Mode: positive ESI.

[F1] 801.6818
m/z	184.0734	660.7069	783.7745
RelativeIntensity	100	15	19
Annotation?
sphingomyelin; SM 41:1;O2; C46H93N2O6P; [M+H]+. Eluted at 63.0 min.

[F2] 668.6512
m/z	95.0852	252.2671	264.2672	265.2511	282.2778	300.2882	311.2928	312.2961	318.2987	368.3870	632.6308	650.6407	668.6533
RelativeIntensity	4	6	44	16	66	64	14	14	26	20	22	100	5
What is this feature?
C42H86NO4+; most likely C42H85NO4 as [M+H]+. No structure assigned. Class: Sphingolipids. Eluted at 63.3 min.
Annotated peaks: m/z 95.0852 C7H11+ | m/z 252.2671 C17H34N+ | m/z 264.2672 C18H34N+ | m/z 265.2511 C18H33O+ | m/z 282.2778 C18H36NO+ | m/z 300.2882 C18H38NO2+ | m/z 311.2928 C20H39O2+ | m/z 318.2987 C18H40NO3+ | m/z 368.3870 C24H50NO+ | m/z 632.6308 C42H82NO2+ (2 H2O lost) | m/z 650.6407 C42H84NO3+ (H2O lost) | m/z 668.6533 precursor

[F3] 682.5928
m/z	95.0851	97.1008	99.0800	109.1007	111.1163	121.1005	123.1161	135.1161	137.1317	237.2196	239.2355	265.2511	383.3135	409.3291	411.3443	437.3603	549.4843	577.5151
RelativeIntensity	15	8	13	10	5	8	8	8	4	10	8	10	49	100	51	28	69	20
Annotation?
[M+NH4]+ of TG 38:1, C41H76O6 (rule-based lipid annotation). Only the total of carbons and double bonds is known. Eluted at 63.2 min.
Annotated peaks: m/z 95.0851 C7H11+ | m/z 97.1008 C7H13+ | m/z 99.0800 C6H11O+ | m/z 109.1007 C8H13+ | m/z 111.1163 C8H15+ | m/z 121.1005 C9H13+ | m/z 123.1161 C9H15+ | m/z 135.1161 C10H15+ | m/z 137.1317 C10H17+ | m/z 237.2196 C16H29O+ | m/z 239.2355 C16H31O+ | m/z 265.2511 C18H33O+ | m/z 383.3135 C23H43O4+ | m/z 409.3291 C25H45O4+ | m/z 411.3443 C25H47O4+ | m/z 437.3603 C27H49O4+ | m/z 549.4843 C35H65O4+ | m/z 577.5151 C37H69O4+

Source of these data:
Species: Mus musculus
MS platform: LTQ Orbitrap Velos
Time: 7 days
Method: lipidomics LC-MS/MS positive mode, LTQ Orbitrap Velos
Material: lung
Data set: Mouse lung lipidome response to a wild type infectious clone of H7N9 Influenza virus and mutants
Keywords: omics, lipidomics, H7N9
MassIVE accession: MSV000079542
